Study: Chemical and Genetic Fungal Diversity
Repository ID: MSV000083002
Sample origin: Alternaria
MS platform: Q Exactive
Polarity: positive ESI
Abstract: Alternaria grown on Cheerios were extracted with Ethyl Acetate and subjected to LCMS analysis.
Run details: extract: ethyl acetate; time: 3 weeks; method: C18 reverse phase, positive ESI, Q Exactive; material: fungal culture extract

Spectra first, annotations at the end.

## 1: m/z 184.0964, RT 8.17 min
72.0806|3 C4H10N+
81.0696|6 C6H9+
93.0696|3 C7H9+ (C2H5NO3 lost)
97.0645|5 C6H9O+ (C3H5NO2 lost)
117.9793|3
121.0645|4 C8H9O+ (CH5NO2 lost)
121.1008|6
124.0753|3 C7H10NO+ (C2H4O2 lost)
125.0593|31 C7H9O2+ (C2H5NO lost)
139.0750|42 C8H11O2+ (CH3NO lost)
141.9828|4
142.0494|4 C6H8NO3+ (C3H6 lost)
142.0858|4 C7H12NO2+ (C2H2O lost)
157.0855|6 C8H13O3+ (HCN lost)
166.0856|11 C9H12NO2+ (H2O lost)
167.0697|23 C9H11O3+ (NH3 lost)
167.1059|4
184.0962|100 precursor
## 2: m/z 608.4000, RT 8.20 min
58.0653|19 C3H8N+
86.0598|11 C4H8NO+
100.1118|17 C6H14N+
114.0547|43 C5H8NO2+
157.0967|36 C7H13N2O2+
175.1073|14 C7H15N2O3+
194.1171|100 C11H16NO2+
212.1276|12 C11H18NO3+
213.1592|10 C11H21N2O2+
271.1646|15 C13H23N2O4+
283.1643|6 C14H23N2O4+
340.2220|11 C17H30N3O4+
368.2536|12 C19H34N3O4+
453.3058|72 C23H41N4O5+
454.3091|8
481.3005|52 C24H41N4O6+
482.3042|6
608.4001|29 precursor
## 3: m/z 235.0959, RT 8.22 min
57.0700|15 C4H9+
119.0851|4 C9H11+
129.0695|3 C10H9+
158.0718|3
161.0956|16 C11H13O+ (C2H2O3 lost)
174.0668|9 C11H10O2+•
175.0749|27 C11H11O2+ (C2H4O2 lost)
175.1109|5
179.1061|21 C11H15O2+ (C2O2 lost)
185.0592|12 C12H9O2+ (CH6O2 lost)
189.0906|31 C12H13O2+ (CH2O2 lost)
189.1264|4
191.0698|50 C11H11O3+ (C2H4O lost)
192.0739|4
207.0643|3
217.0853|85 C13H13O3+ (H2O lost)
218.0890|5
235.0957|100 precursor
## 4: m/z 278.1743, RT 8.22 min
67.0542|8 C5H7+
69.0698|3 C5H9+
81.0697|11 C6H9+
93.0696|4 C7H9+
95.0853|11 C7H11+
97.1009|3 C7H13+
107.0853|4 C8H11+
109.1009|6 C8H13+
121.1009|4 C9H13+
123.1166|3 C9H15+
140.0338|22 C6H6NO3+
149.0229|4 C8H5O3+
154.0494|7 C7H8NO3+
168.0650|3 C8H10NO3+
182.0807|5 C9H12NO3+ (C7H12 lost)
208.0962|5 C11H14NO3+ (C5H10 lost)
217.0850|3
278.1743|100 precursor
## 5: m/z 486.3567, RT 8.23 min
57.0700|21 C4H9+
67.0540|3
69.0698|84 C5H9+
70.0651|3
83.0853|27 C6H11+
88.0754|40
106.0861|12
125.1321|39 C9H17+
163.1109|3
191.1061|7 C12H15O2+
198.1119|3
217.1574|3
240.1219|3
245.1527|9 C16H21O2+
283.2621|15 C18H35O2+
315.2307|100 C21H31O2+
316.2339|15
344.3146|32 C20H42NO3+
## 6: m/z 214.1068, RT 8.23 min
57.0700|12 C4H9+
69.0698|2
81.0697|3
83.0852|2
85.0646|7 C5H9O+
86.0962|7 C5H12N+
88.0755|3
95.0853|2
102.0182|3
112.0755|2
129.0907|2
140.0338|5 C6H6NO3+ (C4H10O lost)
144.1014|2
154.0855|3
172.0963|100 C8H14NO3+ (C2H2O lost)
173.0996|4
196.0963|7 C10H14NO3+ (H2O lost)
214.1069|47 precursor
## 7: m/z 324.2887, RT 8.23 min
62.0601|100 C2H8NO+
67.0542|7 C5H7+
69.0698|5 C5H9+
81.0697|11 C6H9+
83.0854|5 C6H11+
93.0697|4
95.0853|11 C7H11+
97.1009|4
109.1009|6 C8H13+
121.1009|3
123.0800|8 C8H11O+
167.0696|4
195.0645|8
282.2787|4 C18H36NO+ (C2H2O lost)
284.2950|3
306.2777|4
307.2617|4
324.2888|13 precursor
## 8: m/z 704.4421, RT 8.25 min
100.1117|2 C6H14N+
107.0487|2
135.0801|14
136.0834|3
139.0418|2
173.0960|2
182.1534|2 C11H20NO+
184.0730|8
210.1482|3 C12H20NO2+
232.1300|8 C12H19NNaO2+
250.1411|2 C12H21NNaO3+
308.2937|2
350.1924|28
351.1950|3
368.2025|3
477.2922|2 C24H42N2NaO6+
577.3438|7 C29H50N2NaO8+
704.4424|100 precursor
## 9: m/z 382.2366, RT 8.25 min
69.0697|22 C5H9+
81.0696|15 C6H9+
95.0852|7 C7H11+
98.0233|7 C4H4NO2+
98.0961|16 C6H12N+
145.1007|8 C11H13+
178.0857|46 C10H12NO2+
199.1478|9 C15H19+
239.1785|15 C18H23+
270.1483|8 C17H20NO2+
296.1631|8 C19H22NO2+ (C5H10O lost)
302.1743|11 C18H24NO3+ (C6H8 lost)
311.2932|8
314.1738|20 C19H24NO3+ (C5H8 lost)
338.2101|14 C22H28NO2+ (C2H4O lost)
340.1894|7 C21H26NO3+ (C3H6 lost)
364.2266|8 C24H30NO2+ (H2O lost)
382.2357|100 precursor
## 10: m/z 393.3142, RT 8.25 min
57.0700|23 C4H9+
69.0698|89 C5H9+
71.0854|13 C5H11+
81.0697|13 C6H9+
83.0853|26 C6H11+
95.0853|15 C7H11+
109.1009|14 C8H13+
125.1324|12 C9H17+
149.0228|28
150.0263|14
155.0098|20
182.1171|33
213.1631|15 C16H21+
267.1736|16 C19H23O+
268.1814|26 C19H24O+•
269.1879|14
375.3033|17 C28H39+ (H2O lost)
393.3134|100 precursor
## 11: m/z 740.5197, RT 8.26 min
55.0544|12 C4H7+
67.0542|53 C5H7+
69.0698|21 C5H9+
79.0540|12 C6H7+
81.0697|66 C6H9+
83.0853|14 C6H11+
93.0697|20 C7H9+
95.0853|58 C7H11+
107.0853|14 C8H11+
109.1009|28 C8H13+
121.1009|14 C9H13+
123.1165|18 C9H15+
304.2624|12 C20H34NO+
306.2782|100 C20H36NO+
307.2816|27
337.2723|15 C21H37O3+
599.5014|96 C39H67O4+
600.5048|29
## 12: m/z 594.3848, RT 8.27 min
58.0653|22 C3H8N+
86.0597|14 C4H8NO+
86.0962|9 C5H12N+
100.1118|11 C6H14N+
114.0546|52 C5H8NO2+
157.0966|34 C7H13N2O2+
175.1075|12 C7H15N2O3+
184.1691|15 C11H22NO+
194.1171|100 C11H16NO2+
199.1435|9 C10H19N2O2+
212.1275|12 C11H18NO3+
271.1645|14 C13H23N2O4+
340.2213|11 C17H30N3O4+
439.2899|24 C22H39N4O5+
453.3055|51 C23H41N4O5+
467.2846|16 C23H39N4O6+
481.3001|36 C24H41N4O6+
594.3847|33 precursor

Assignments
1 (184.0964): Composition C9H14NO3+; not identified further.
2 (608.4000): Ion C31H54N5O7+, likely [M+H]+ of C31H53N5O7; structure open. Likely class: Peptidomimetics.
Ranked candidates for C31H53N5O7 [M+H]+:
  CCC(C)C1NC(=O)C2CCCN2C(=O)C(C(C)CC)OC(=O)CCNC(=O)C(C)N(C)C(=O)C(C(C)CC)N(C)C1=O: 0.07
  CCC(C)C1N=C(O)C2CCCN2C(=O)C(CC(C)C)OC(=O)CCN=C(O)C(C)N(C)C(=O)C(C(C)CC)N(C)C1=O: 0.06
  not listed: 0.87
3 (235.0959): Ion C13H15O4+, likely [M+H]+ of C13H14O4; structure open.
4 (278.1743): Ion C16H24NO3+, likely [M+H]+ of C16H23NO3; structure open.
Ranked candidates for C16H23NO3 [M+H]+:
  Cordypyridone B, C=CC1(C)CC(C)CC(C)C1c1c(O)ccn(O)c1=O: 0.18
  CC1CC(C)C2c3c(ccn(O)c3=O)OC(C)C2(C)C1: 0.08
  Asperpyridone A, COn1ccc2c(c1=O)C1C(C)CC(C)CC1C(C)O2: 0.04
  Hypocrellutin A, CC1CC(C)C2c3c(ccn(O)c3=O)OC(C)(C1)C2C: 0.04
  Methyl pyridoxatin, C=CC1CC(C)CC(C)C1c1c(O)ccn(OC)c1=O: 0.03
  not listed: 0.63
5 (486.3567): Ion formula probably C30H48NO4+.
6 (214.1068): Composition C10H16NO4+; not identified further.
7 (324.2887): Lipid NAE 18:2 (C20H37NO2, [M+H]+); chains and positions are not fixed.
8 (704.4421): C36H63N3O9, [M+Na]+: Enniatin A or an isomer (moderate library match). CCC(C)C1C(=O)OC(C(C)C)C(=O)N(C)C(C(C)CC)C(=O)OC(C(C)C)C(=O)N(C)C(C(C)CC)C(=O)OC(C(C)C)C(=O)N1C. Belongs to Organic acids and derivatives / Peptidomimetics.
9 (382.2366): Composition C24H32NO3+; not identified further.
10 (393.3142): Composition C28H41O+; not identified further. Likely class: Steroids and steroid derivatives.
Ranked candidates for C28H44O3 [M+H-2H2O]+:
  3beta,5alpha-dihydroxyergosta-7,22-dien-6-one, CC(C)C(C)C=CC(C)C1CCC2C3=CC(=O)C4(O)CC(O)CCC4(C)C3CCC21C: 0.05
  CC(C)C(C)C=CC(C)C1CCC2C3=CC(O)C45CC(O)CCC4(C)C3(CCC21C)O5: 0.05
  CC(C)C(C)C=CC(C)C1CCC2C3(O)C=CC4(O)CC(O)CCC4(C)C3=CCC12C: 0.04
  not listed: 0.86
11 (740.5197): phosphatidylethanolamine; PE 36:4; C41H74NO8P; [M+H]+.
12 (594.3848): Ion C30H52N5O7+, likely [M+H]+ of C30H51N5O7; structure open. Likely class: Peptidomimetics.
Ranked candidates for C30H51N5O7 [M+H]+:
  Destruxin B, CCC(C)C1N=C(O)C2CCCN2C(=O)C(CC(C)C)OC(=O)CCN=C(O)C(C)N(C)C(=O)C(C(C)C)N(C)C1=O: 0.10
  Bursaphelocide-B, CCC(C)C1N=C(O)C2CCCN2C(=O)C(C(C)CC)OC(=O)CCN=C(O)C(C)N(C)C(=O)C(C(C)C)N(C)C1=O: 0.05
  not listed: 0.85
